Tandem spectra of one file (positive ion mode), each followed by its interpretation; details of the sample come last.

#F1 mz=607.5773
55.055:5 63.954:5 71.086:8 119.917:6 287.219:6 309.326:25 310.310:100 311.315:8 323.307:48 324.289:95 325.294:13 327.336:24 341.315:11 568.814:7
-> Ion C38H75N2O3+, likely [M+H]+ of C38H74N2O3; structure open. RT 609 s.
Fragment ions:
- 71.086 C5H11+
- 309.326 C20H41N2+
- 310.310 C20H40NO+
- 323.307 C20H39N2O+
- 324.289 C20H38NO2+

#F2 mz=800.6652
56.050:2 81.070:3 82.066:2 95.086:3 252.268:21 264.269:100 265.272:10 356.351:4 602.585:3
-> Lipid HexCer 40:1;O3 (C46H89NO9, [M+H]+); chains and positions are not fixed. RT 662 s.
Fragment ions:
- 264.269 C18H34N+

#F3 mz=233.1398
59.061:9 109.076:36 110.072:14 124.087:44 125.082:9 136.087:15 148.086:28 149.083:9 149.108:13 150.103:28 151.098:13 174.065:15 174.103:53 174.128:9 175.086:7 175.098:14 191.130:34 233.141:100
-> Ion formula probably C12H17N4O+. RT 707 s.
Fragment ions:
- 59.061 C2H7N2+
- 109.076 C6H9N2+
- 110.072 C5H8N3+
- 124.087 C6H10N3+
- 125.082 C5H9N4+
- 136.087 C7H10N3+
- 148.086 C8H10N3+
- 149.083 C7H9N4+
- 149.108 C9H13N2+
- 150.103 C8H12N3+
- 151.098 C7H11N4+
- 174.103 C10H12N3+
- 175.098 C9H11N4+
- 191.130 C10H15N4+
- 233.141 C12H17N4O+ (precursor)

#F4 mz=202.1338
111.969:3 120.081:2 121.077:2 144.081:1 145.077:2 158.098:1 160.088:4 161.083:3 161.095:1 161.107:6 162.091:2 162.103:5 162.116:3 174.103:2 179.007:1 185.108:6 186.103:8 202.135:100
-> Ion formula probably C12H16N3+. RT 707 s.
Fragment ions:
- 120.081 C8H10N+
- 121.077 C7H9N2+
- 144.081 C10H10N+
- 145.077 C9H9N2+
- 158.098 C11H12N+
- 160.088 C9H10N3+
- 161.095 C9H11N3+•
- 161.107 C10H13N2+
- 162.103 C9H12N3+
- 162.116 C10H14N2+•
- 174.103 C10H12N3+
- 185.108 C12H13N2+
- 186.103 C11H12N3+
- 202.135 C12H16N3+ (precursor)

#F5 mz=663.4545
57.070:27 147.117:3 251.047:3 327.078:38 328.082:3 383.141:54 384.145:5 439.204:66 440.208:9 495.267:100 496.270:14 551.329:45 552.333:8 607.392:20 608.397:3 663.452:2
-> Formula C42H63O4P, ion [M+H]+. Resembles Tris(2,4-di-tert-butylphenyl)phosphate (CC(C)(C)c1ccc(OP(=O)(Oc2ccc(C(C)(C)C)cc2C(C)(C)C)Oc2ccc(C(C)(C)C)cc2C(C)(C)C)c(C(C)(C)C)c1) but not peak for peak; possibly an isomer. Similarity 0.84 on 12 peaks. RT 627 s.
Fragment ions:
- 327.078 C18H16O4P+
- 383.141 C22H24O4P+
- 439.204 C26H32O4P+
- 495.267 C30H40O4P+
- 551.329 C34H48O4P+
- 607.392 C38H56O4P+
- 663.452 C42H64O4P+ (precursor)

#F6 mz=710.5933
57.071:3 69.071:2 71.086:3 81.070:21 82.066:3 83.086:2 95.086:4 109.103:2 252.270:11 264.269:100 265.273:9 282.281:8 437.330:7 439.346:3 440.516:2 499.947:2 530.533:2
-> Ion C42H80NO7+, likely [M+H-H2O]+ of C42H81NO8; structure open. RT 609 s.
Fragment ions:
- 81.070 C6H9+
- 95.086 C7H11+
- 252.270 C17H34N+
- 264.269 C18H34N+

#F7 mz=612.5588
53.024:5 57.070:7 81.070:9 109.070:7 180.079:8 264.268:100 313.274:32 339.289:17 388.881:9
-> Ion formula C37H74NO5+; adduct and structure open. RT 687 s.
Fragment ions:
- 57.070 C4H9+
- 81.070 C6H9+
- 264.268 C18H34N+
- 313.274 C19H37O3+
- 339.289 C21H39O3+

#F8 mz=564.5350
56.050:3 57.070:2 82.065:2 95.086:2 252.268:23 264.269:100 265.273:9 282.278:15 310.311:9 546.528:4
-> ceramide; Cer 18:1;O2/18:1; C36H69NO3; [M+H]+. RT 588 s.
Fragment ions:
- 252.268 C17H34N+
- 264.269 C18H34N+
- 310.311 C20H40NO+

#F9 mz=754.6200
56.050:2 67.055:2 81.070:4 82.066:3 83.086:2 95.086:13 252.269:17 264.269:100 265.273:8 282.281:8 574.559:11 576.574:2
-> Head-group and chain ions give hexosylceramide: HexCer 18:1;O2/20:1, C44H83NO8, [M+H]+. RT 630 s.
Fragment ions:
- 81.070 C6H9+
- 95.086 C7H11+
- 252.269 C17H34N+
- 264.269 C18H34N+
- 282.281 C18H36NO+
- 574.559 C38H72NO2+

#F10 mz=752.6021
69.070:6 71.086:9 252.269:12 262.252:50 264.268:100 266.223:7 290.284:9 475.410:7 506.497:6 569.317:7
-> Level 3: HexCer 38:3;O2 | C44H81NO8 | [M+H]+. RT 594 s.
Fragment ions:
- 69.070 C5H9+
- 71.086 C5H11+
- 252.269 C17H34N+
- 264.268 C18H34N+
- 290.284 C20H36N+

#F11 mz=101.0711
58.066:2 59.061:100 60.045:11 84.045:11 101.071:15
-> Ion C4H9N2O+, likely [M+H]+ of C4H8N2O; structure open. RT 705 s.
Fragment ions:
- 59.061 C2H7N2+
- 60.045 C2H6NO+
- 84.045 C4H6NO+
- 101.071 C4H9N2O+ (precursor)

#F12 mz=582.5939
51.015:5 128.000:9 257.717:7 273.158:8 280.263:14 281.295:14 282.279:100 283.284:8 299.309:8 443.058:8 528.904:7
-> Ion formula C36H76N3O2+; adduct and structure open. Another ion of the same compound would help confirm this. RT 612 s.
Fragment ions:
- 280.263 C18H34NO+
- 281.295 C18H37N2+
- 282.279 C18H36NO+

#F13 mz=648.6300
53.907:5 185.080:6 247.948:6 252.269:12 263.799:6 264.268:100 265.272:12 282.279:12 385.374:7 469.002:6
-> Lipid: Cer 18:1;O2/24:1 (C42H81NO3, [M+H]+). RT 675 s.
Fragment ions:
- 252.269 C17H34N+
- 264.268 C18H34N+
- 282.279 C18H36NO+

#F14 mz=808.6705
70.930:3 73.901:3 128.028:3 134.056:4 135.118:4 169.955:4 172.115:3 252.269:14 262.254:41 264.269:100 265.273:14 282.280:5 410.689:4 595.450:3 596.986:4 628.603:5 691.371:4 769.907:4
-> HexCer 42:3;O2, C48H89NO8, [M+H]+; hexosylceramide by its class-specific fragments. RT 637 s.
Fragment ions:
- 252.269 C17H34N+
- 262.254 C18H32N+
- 264.269 C18H34N+
- 282.280 C18H36NO+
- 628.603 C42H78NO2+

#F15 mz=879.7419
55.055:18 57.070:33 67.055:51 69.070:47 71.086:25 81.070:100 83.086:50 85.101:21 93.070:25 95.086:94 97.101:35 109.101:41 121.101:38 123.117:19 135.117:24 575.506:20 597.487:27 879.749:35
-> Ion C55H100NaO6+, likely [M+Na]+ of C55H100O6; structure open. Class: Glycerolipids. RT 561 s.
Fragment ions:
- 55.055 C4H7+
- 57.070 C4H9+
- 67.055 C5H7+
- 69.070 C5H9+
- 71.086 C5H11+
- 81.070 C6H9+
- 83.086 C6H11+
- 85.101 C6H13+
- 93.070 C7H9+
- 95.086 C7H11+
- 97.101 C7H13+
- 109.101 C8H13+
- 121.101 C9H13+
- 123.117 C9H15+
- 135.117 C10H15+
- 575.506 C37H67O4+
- 879.749 C55H100NaO6+ (precursor)

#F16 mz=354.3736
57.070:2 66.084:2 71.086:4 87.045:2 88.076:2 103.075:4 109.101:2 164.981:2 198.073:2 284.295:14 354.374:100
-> Ion C23H48NO+, likely [M+H]+ of C23H47NO; structure open. RT 557 s.
Possible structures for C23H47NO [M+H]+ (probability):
- 0.42 N-(3-methylbutyl)octadecanamide, CCCCCCCCCCCCCCCCCC(=O)NCCC(C)C
- 0.13 N-(3-methylbutan-2-yl)octadecanamide, CCCCCCCCCCCCCCCCCC(=O)NC(C)C(C)C
- 0.45 other
Fragment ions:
- 57.070 C4H9+
- 71.086 C5H11+
- 88.076 C4H10NO+
- 109.101 C8H13+
- 284.295 C18H38NO+
- 354.374 C23H48NO+ (precursor)

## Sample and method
Source: Mus musculus
Mass spectrometer: Q Exactive
Preparation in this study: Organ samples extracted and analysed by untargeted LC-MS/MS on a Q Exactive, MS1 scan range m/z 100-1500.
This injection: sex: female; material: brain
Dataset: ABX 3D Mouse Plates 22-28
Accession: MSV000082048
